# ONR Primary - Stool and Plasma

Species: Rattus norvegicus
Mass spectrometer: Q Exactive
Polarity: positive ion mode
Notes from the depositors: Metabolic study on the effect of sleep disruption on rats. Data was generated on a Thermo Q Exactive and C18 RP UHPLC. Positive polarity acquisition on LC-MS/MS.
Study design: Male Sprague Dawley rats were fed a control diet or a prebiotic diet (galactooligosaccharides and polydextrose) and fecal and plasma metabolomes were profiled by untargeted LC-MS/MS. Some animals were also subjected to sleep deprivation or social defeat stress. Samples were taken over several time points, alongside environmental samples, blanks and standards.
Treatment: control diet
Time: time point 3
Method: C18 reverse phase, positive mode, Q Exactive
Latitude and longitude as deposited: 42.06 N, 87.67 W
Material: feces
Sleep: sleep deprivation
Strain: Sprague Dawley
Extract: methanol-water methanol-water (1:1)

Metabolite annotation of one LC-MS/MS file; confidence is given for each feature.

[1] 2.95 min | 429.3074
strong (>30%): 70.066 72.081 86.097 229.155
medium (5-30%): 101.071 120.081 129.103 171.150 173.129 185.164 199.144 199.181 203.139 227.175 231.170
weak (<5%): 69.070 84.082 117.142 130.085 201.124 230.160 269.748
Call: C21H41N4O5+; most likely C21H40N4O5 as [M+H]+. No structure assigned. Confidence 0.92.
Annotated peaks: 70.066 C4H8N+ | 72.081 C4H10N+ | 86.097 C5H12N+ | 101.071 C4H9N2O+ | 120.081 C8H10N+ | 129.103 C6H13N2O+ | 171.150 C9H19N2O+ | 173.129 C8H17N2O2+ | 185.164 C10H21N2O+ | 199.144 C10H19N2O2+ | 199.181 C11H23N2O+ | 203.139 C9H19N2O3+ | 227.175 C12H23N2O2+ | 229.155 C11H21N2O3+ | 231.170 C11H23N2O3+

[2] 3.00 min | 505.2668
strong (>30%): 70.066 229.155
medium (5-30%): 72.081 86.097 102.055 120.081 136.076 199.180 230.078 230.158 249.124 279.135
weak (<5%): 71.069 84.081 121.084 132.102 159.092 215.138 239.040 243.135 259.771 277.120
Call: C25H37N4O7+; most likely C25H36N4O7 as [M+H]+. No structure assigned. Confidence 0.93.
Annotated peaks: 70.066 C4H8N+ | 72.081 C4H10N+ | 84.081 C5H10N+ | 86.097 C5H12N+ | 102.055 C4H8NO2+ | 120.081 C8H10N+ | 132.102 C6H14NO2+ | 136.076 C8H10NO+ | 159.092 C10H11N2+ | 199.180 C11H23N2O+ | 229.155 C11H21N2O3+ | 230.078 C8H12N3O5+ | 243.135 C11H19N2O4+ | 249.124 C13H17N2O3+ | 279.135 C14H19N2O4+

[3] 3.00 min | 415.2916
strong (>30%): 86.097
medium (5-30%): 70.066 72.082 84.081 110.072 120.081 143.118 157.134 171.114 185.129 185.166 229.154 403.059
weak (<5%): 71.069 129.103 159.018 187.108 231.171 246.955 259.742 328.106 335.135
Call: C20H39N4O5+; most likely C20H38N4O5 as [M+H]+. No structure assigned. Class: Polypeptides. Confidence 0.95.
Annotated peaks: 70.066 C4H8N+ | 72.082 C4H10N+ | 84.081 C5H10N+ | 86.097 C5H12N+ | 110.072 C5H8N3+ | 120.081 C8H10N+ | 129.103 C6H13N2O+ | 143.118 C7H15N2O+ | 157.134 C8H17N2O+ | 171.114 C8H15N2O2+ | 185.129 C9H17N2O2+ | 185.166 C10H21N2O+ | 187.108 C8H15N2O3+ | 229.154 C11H21N2O3+

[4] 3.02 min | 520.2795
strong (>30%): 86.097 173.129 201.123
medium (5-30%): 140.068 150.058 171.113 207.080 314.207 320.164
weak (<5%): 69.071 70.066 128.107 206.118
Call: C22H42N5O7S+; most likely C22H41N5O7S as [M+H]+. No structure assigned. Class: Polypeptides. Confidence 0.99.
Annotated peaks: 70.066 C4H8N+ | 86.097 C5H12N+ | 150.058 C5H12NO2S+ | 171.113 C8H15N2O2+ | 173.129 C8H17N2O2+ | 201.123 C9H17N2O3+ | 320.164 C13H26N3O4S+

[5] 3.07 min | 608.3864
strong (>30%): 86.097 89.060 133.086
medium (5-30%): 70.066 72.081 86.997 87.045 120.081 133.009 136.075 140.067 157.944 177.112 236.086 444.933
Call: Composition C26H58NO14+; not identified further. Class: Organooxygen compounds. Confidence 1.00.
Annotated peaks: 87.045 C4H7O2+ | 89.060 C4H9O2+ | 133.086 C6H13O3+ | 177.112 C8H17O4+

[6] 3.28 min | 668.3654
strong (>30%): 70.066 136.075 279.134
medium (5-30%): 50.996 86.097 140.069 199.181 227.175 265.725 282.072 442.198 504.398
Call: C35H50N5O8+; most likely C35H49N5O8 as [M+H]+. No structure assigned. Class: Polypeptides. Confidence 0.96.
Annotated peaks: 70.066 C4H8N+ | 86.097 C5H12N+ | 136.075 C8H10NO+ | 140.069 C5H8N4O+• | 199.181 C11H23N2O+ | 227.175 C12H23N2O2+ | 279.134 C14H19N2O4+ | 282.072 C11H12N3O6+ | 442.198 C23H28N3O6+
Possible structures for C35H49N5O8 [M+H]+ (probability): CCC(C)C(N)C(=O)NC(C(=O)NC(Cc1ccc(O)cc1)C(=O)N1CCCC1C(=O)NC(Cc1ccc(O)cc1)C(=O)O)C(C)CC (in silico), p=7% | CCC(C)C(NC(=O)C(N)CC(C)C)C(=O)NC(Cc1ccc(O)cc1)C(=O)N1CCCC1C(=O)NC(Cc1ccc(O)cc1)C(=O)O (in silico), p=5% | none of these, p=88%

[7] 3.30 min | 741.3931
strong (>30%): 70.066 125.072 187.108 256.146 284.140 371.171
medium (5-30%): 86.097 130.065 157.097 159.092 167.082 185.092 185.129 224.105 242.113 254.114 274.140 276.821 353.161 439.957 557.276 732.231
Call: C36H53N8O9+; most likely C36H52N8O9 as [M+H]+. No structure assigned. Class: Polypeptides. Confidence 0.97.
Annotated peaks: 70.066 C4H8N+ | 86.097 C5H12N+ | 125.072 C6H9N2O+ | 130.065 C9H8N+ | 157.097 C7H13N2O2+ | 159.092 C10H11N2+ | 167.082 C8H11N2O2+ | 185.092 C8H13N2O3+ | 185.129 C9H17N2O2+ | 187.108 C8H15N2O3+ | 256.146 C17H20O2+• | 274.140 C11H20N3O5+ | 284.140 C16H18N3O2+

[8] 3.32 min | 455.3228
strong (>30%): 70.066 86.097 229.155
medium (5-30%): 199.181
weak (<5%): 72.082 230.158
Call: Composition C23H43N4O5+; not identified further. Class: Polypeptides. Confidence 1.00.
Annotated peaks: 70.066 C4H8N+ | 72.082 C4H10N+ | 86.097 C5H12N+ | 199.181 C11H23N2O+ | 229.155 C11H21N2O3+

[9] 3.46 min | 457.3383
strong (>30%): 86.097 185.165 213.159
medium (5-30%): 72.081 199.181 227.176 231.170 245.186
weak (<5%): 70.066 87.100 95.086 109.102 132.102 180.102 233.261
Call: Composition C23H45N4O5+; not identified further. Confidence 1.00.
Annotated peaks: 72.081 C4H10N+ | 86.097 C5H12N+ | 95.086 C7H11+ | 185.165 C10H21N2O+ | 199.181 C11H23N2O+ | 213.159 C11H21N2O2+ | 227.176 C12H23N2O2+ | 231.170 C11H23N2O3+ | 245.186 C12H25N2O3+

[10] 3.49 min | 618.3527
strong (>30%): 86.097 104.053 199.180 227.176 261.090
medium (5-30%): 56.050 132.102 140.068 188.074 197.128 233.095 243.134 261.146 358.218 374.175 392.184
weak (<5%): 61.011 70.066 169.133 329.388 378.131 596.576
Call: C28H52N5O8S+; most likely C28H51N5O8S as [M+H]+. No structure assigned. Confidence 0.97.
Annotated peaks: 56.050 C3H6N+ | 61.011 C2H5S+ | 70.066 C4H8N+ | 86.097 C5H12N+ | 104.053 C4H10NS+ | 132.102 C6H14NO2+ | 188.074 C8H14NO2S+ | 197.128 C10H17N2O2+ | 199.180 C11H23N2O+ | 227.176 C12H23N2O2+ | 233.095 C9H17N2O3S+ | 243.134 C11H19N2O4+ | 261.090 C10H17N2O4S+ | 261.146 C11H21N2O5+ | 374.175 C16H28N3O5S+ | 392.184 C16H30N3O6S+

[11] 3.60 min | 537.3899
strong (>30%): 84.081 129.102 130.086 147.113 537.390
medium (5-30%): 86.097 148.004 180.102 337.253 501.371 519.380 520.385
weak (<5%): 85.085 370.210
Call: C30H53N2O6+; most likely C30H52N2O6 as [M+H]+. No structure assigned. Class: Steroids and steroid derivatives. Confidence 0.97.
Annotated peaks: 84.081 C5H10N+ | 86.097 C5H12N+ | 129.102 C6H13N2O+ | 130.086 C6H12NO2+ | 147.113 C6H15N2O2+ | 180.102 C10H14NO2+ | 501.371 C30H49N2O4+ | 519.380 C30H51N2O5+ | 537.390 C30H53N2O6+ precursor
Possible structures for C30H52N2O6 [M+H]+ (probability): Lys-bMCA, CC(CCC(=O)NC(CCCCN)C(=O)O)C1CCC2C3C(O)C(O)C4CC(O)CCC4(C)C3CCC12C (in silico), p=7% | Lys-CA, CC(CCC(=O)NC(CCCCN)C(=O)O)C1CCC2C3C(O)CC4CC(O)CCC4(C)C3CC(O)C12C, p=5% | none of these, p=88%

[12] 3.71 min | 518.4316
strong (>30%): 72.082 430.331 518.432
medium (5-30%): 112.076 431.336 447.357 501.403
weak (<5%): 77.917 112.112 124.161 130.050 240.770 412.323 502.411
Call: C31H56N3O3+; most likely C31H55N3O3 as [M+H]+. No structure assigned. Class: Steroids and steroid derivatives. Confidence 0.98.
Annotated peaks: 72.082 C4H10N+ | 112.076 C6H10NO+ | 112.112 C7H14N+ | 130.050 C5H8NO3+ | 430.331 C27H44NO3+ | 447.357 C27H47N2O3+ | 518.432 C31H56N3O3+ precursor

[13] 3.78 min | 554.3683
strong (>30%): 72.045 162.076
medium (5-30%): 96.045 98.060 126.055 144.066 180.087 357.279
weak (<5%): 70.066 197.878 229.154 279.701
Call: C30H52NO8+; most likely C30H51NO8 as [M+H]+. No structure assigned. Class: Steroids and steroid derivatives. Confidence 0.90.
Annotated peaks: 72.045 C3H6NO+ | 96.045 C5H6NO+ | 98.060 C5H8NO+ | 126.055 C6H8NO2+ | 144.066 C6H10NO3+ | 162.076 C6H12NO4+ | 180.087 C6H14NO5+ | 357.279 C24H37O2+

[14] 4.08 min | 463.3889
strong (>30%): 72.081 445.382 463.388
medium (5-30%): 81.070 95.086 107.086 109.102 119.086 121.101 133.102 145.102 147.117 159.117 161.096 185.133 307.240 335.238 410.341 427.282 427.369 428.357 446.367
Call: C28H51N2O3+; most likely C28H50N2O3 as [M+H]+. No structure assigned. Class: Steroids and steroid derivatives. Confidence 0.91.
Annotated peaks: 72.081 C4H10N+ | 81.070 C6H9+ | 95.086 C7H11+ | 107.086 C8H11+ | 109.102 C8H13+ | 119.086 C9H11+ | 121.101 C9H13+ | 133.102 C10H13+ | 145.102 C11H13+ | 147.117 C11H15+ | 159.117 C12H15+ | 161.096 C11H13O+ | 185.133 C14H17+ | 410.341 C28H44NO+ | 427.369 C28H47N2O+ | 463.388 C28H51N2O3+ precursor
Possible structures for C28H50N2O3 [M+H]+ (probability): CC(CCC(=O)NCCCCN)C1CCC2C3CC(O)C4CC(O)CCC4(C)C3CCC12C (in silico), p=14% | CC(CCC(=O)NCCCCN)C1CCC2C3C(O)CC4CCCCC4(C)C3CC(O)C12C (in silico), p=3% | none of these, p=83%

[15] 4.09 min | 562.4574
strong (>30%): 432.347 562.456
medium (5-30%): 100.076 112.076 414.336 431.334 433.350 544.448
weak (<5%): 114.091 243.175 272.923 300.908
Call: [M+H]+ of C33H59N3O4: N-acetyl-spermidine-CDCA, CC(=O)NCCCCNCCCNC(=O)CCC(C)C1CCC2C3C(O)CC4CC(O)CCC4(C)C3CCC12C, or an isomer much like it. Class: Steroids and steroid derivatives. Confidence 0.95.
Annotated peaks: 100.076 C5H10NO+ | 112.076 C6H10NO+ | 114.091 C6H12NO+ | 243.175 C17H23O+ | 414.336 C27H44NO2+ | 432.347 C27H46NO3+ | 544.448 C33H58N3O3+ | 562.456 C33H60N3O4+ precursor
Possible structures for C33H59N3O4 [M+H]+ (probability): CC(=O)NCCCCNCCCNC(=O)CCC(C)C1CCC2C3CCC4CC(O)CCC4(C)C3CC(O)C12C, p=18% | CC(=O)NCCCCNCCCNC(=O)CCC(C)C1CCC2C3CC(O)C4CC(O)CCC4(C)C3CCC12C, p=15% | N-acetyl-spermidine-CDCA, CC(=O)NCCCCNCCCNC(=O)CCC(C)C1CCC2C3C(O)CC4CC(O)CCC4(C)C3CCC12C, p=11% | none of these, p=56%

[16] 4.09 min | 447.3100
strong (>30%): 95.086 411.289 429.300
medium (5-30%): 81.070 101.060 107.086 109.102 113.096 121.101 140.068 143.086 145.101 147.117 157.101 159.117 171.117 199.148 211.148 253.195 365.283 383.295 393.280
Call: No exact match. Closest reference: cholic acid, CC(CCC(=O)O)C1CCC2C3C(O)CC4CC(O)CCC4(C)C3CC(O)C12C ([M+H-H2O]+ 391.2843), shifted by +56.0262 (+C3H4O). That gives C27H43O5+. The scaffold is a hypothesis.
Annotated peaks: 81.070 C6H9+ | 95.086 C7H11+ | 101.060 C5H9O2+ | 107.086 C8H11+ | 109.102 C8H13+ | 121.101 C9H13+ | 143.086 C11H11+ | 145.101 C11H13+ | 147.117 C11H15+ | 157.101 C12H13+ | 159.117 C12H15+ | 171.117 C13H15+ | 199.148 C15H19+ | 365.283 C26H37O+ | 393.280 C27H37O2+ | 411.289 C27H39O3+ | 429.300 C27H41O4+

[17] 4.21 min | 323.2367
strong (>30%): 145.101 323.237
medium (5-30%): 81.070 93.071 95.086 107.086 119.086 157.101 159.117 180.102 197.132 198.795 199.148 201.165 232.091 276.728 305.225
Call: Composition C23H31O+; not identified further. Confidence 1.00.
Annotated peaks: 81.070 C6H9+ | 95.086 C7H11+ | 107.086 C8H11+ | 119.086 C9H11+ | 145.101 C11H13+ | 157.101 C12H13+ | 159.117 C12H15+ | 197.132 C15H17+ | 199.148 C15H19+ | 201.165 C15H21+ | 323.237 C23H31O+ precursor

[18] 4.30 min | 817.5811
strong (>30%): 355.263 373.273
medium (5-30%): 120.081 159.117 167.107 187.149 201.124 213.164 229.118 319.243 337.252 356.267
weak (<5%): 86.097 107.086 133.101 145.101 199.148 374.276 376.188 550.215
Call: Tentative: cholic acid (C24H40O5, [2M+H]+), CC(CCC(=O)O)C1CCC2C3C(O)CC4CC(O)CCC4(C)C3CC(O)C12C, or a close isomer. Could also be Cygnocholic acid (CC(CCC(=O)O)C1CC(O)C2C3C(O)CC4CC(O)CCC4(C)C3CCC12C). Belongs to Lipids and lipid-like molecules / Steroids and steroid derivatives.
Annotated peaks: 159.117 C12H15+ | 167.107 C10H15O2+ | 199.148 C15H19+ | 213.164 C16H21+ | 319.243 C24H31+ | 337.252 C24H33O+ | 355.263 C24H35O2+ | 373.273 C24H37O3+

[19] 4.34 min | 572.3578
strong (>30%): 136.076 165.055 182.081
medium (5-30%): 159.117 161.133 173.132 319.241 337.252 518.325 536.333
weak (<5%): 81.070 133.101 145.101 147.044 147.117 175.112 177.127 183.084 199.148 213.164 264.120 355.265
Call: C33H50NO7+; most likely C33H49NO7 as [M+H]+. No structure assigned. Class: Steroids and steroid derivatives. Confidence 0.96.
Annotated peaks: 81.070 C6H9+ | 136.076 C8H10NO+ | 145.101 C11H13+ | 147.044 C9H7O2+ | 159.117 C12H15+ | 161.133 C12H17+ | 165.055 C9H9O3+ | 173.132 C13H17+ | 182.081 C9H12NO3+ | 199.148 C15H19+ | 319.241 C24H31+ | 337.252 C24H33O+

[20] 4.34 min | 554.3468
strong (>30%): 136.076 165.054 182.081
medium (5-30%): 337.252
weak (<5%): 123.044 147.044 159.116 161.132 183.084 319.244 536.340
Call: C33H48NO6+; most likely C33H47NO6 as [M+H]+. No structure assigned. Class: Steroids and steroid derivatives. Confidence 0.95.
Annotated peaks: 136.076 C8H10NO+ | 147.044 C9H7O2+ | 165.054 C9H9O3+ | 182.081 C9H12NO3+ | 337.252 C24H33O+
Possible structures for C33H47NO6 [M+H]+ (probability): 7-oxotyrosinolithocholic acid, CC(CCC(=O)NC(Cc1ccc(O)cc1)C(=O)O)C1CCC2C3C(=O)CC4CC(O)CCC4(C)C3CCC12C, p=30% | CC(CCC(=O)NC(Cc1ccc(O)cc1)C(=O)O)C1CCC2C3CC(=O)C4CC(O)CCC4(C)C3CCC12C (in silico), p=6% | none of these, p=64%

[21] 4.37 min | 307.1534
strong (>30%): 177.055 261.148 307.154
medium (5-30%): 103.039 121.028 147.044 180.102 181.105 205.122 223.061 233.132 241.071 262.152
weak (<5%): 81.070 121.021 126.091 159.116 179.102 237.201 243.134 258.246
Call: Composition C17H23O5+; not identified further. Confidence 0.99.
Annotated peaks: 103.039 C4H7O3+ | 121.028 C7H5O2+ | 147.044 C9H7O2+ | 177.055 C10H9O3+ | 205.122 C13H17O2+ | 223.061 C11H11O5+ | 261.148 C16H21O3+ | 307.154 C17H23O5+ precursor

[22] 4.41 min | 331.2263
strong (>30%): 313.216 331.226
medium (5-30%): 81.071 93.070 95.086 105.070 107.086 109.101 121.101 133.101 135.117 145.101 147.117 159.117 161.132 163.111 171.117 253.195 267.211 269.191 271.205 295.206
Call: Level 3: related to the [M+H]+ ion of 9-acetyl-17-hydroxy-10,14-dimethyl-20-oxahexacyclo[11.9.0.0<2,10>.0<4,9>.0<14, 19>.0<19,21>]docosane, CC(=O)C12CCCCC1CC1C3CC4OC45CC(O)CCC5(C)C3CCC12C, with -C4H8 (-56.0626 Da). That gives C21H30O3 ([M+H]+). The link is tentative.
Annotated peaks: 81.071 C6H9+ | 93.070 C7H9+ | 95.086 C7H11+ | 105.070 C8H9+ | 107.086 C8H11+ | 109.101 C8H13+ | 121.101 C9H13+ | 133.101 C10H13+ | 135.117 C10H15+ | 145.101 C11H13+ | 147.117 C11H15+ | 159.117 C12H15+ | 161.132 C12H17+ | 171.117 C13H15+ | 253.195 C19H25+ | 269.191 C19H25O+ | 295.206 C21H27O+ | 313.216 C21H29O2+ | 331.226 C21H31O3+ precursor

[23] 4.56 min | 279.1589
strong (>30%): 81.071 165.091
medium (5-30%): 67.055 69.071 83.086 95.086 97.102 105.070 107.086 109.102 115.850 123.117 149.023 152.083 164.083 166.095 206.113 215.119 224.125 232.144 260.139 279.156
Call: C16H23O4+; most likely C16H22O4 as [M+H]+. No structure assigned. Confidence 0.96.
Annotated peaks: 67.055 C5H7+ | 69.071 C5H9+ | 81.071 C6H9+ | 83.086 C6H11+ | 95.086 C7H11+ | 97.102 C7H13+ | 105.070 C8H9+ | 107.086 C8H11+ | 109.102 C8H13+ | 123.117 C9H15+ | 149.023 C8H5O3+ | 164.083 C10H12O2+• | 165.091 C10H13O2+
Possible structures for C16H22O4 [M+H]+ (probability): alpha-Cehc, Cc1c(C)c2c(c(C)c1O)CCC(C)(CCC(=O)O)O2, p=14% | alpha-tocopheronolactone, Cc1c(C)c(O)c(CCC2(C)CCC(=O)O2)c(C)c1O, p=10% | CC(=O)OCC1(C)CCc2c(C)c(O)c(C)c(C)c2O1, p=4% | none of these, p=72%

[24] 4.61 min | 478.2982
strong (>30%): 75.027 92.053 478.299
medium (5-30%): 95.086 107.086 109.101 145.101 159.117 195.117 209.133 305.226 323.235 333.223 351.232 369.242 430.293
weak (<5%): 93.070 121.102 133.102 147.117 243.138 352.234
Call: C27H44NO4S+; most likely C27H43NO4S as [M+H]+. No structure assigned. Class: Steroids and steroid derivatives. Confidence 0.90.
Annotated peaks: 75.027 C3H7S+ | 92.053 C3H10NS+ | 93.070 C7H9+ | 95.086 C7H11+ | 107.086 C8H11+ | 109.101 C8H13+ | 121.102 C9H13+ | 145.101 C11H13+ | 147.117 C11H15+ | 159.117 C12H15+ | 195.117 C15H15+ | 209.133 C16H17+ | 243.138 C16H19O2+ | 333.223 C24H29O+ | 351.232 C24H31O2+ | 369.242 C24H33O3+ | 478.299 C27H44NO4S+ precursor
Possible structures for C27H43NO4S [M+H]+ (probability): CSCCNC(=O)CCC(C)C1CCC2C3C(=O)CC4CC(O)CCC4(C)C3CC(=O)C12C (in silico), p=14% | none of these, p=86%

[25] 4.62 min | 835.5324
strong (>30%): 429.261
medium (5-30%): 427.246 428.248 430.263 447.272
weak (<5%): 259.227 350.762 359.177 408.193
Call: Composition C48H76NaO10+; not identified further. Class: Steroids and steroid derivatives. Confidence 1.00.
Annotated peaks: 427.246 C24H36NaO5+ | 429.261 C24H38NaO5+ | 447.272 C24H40NaO6+
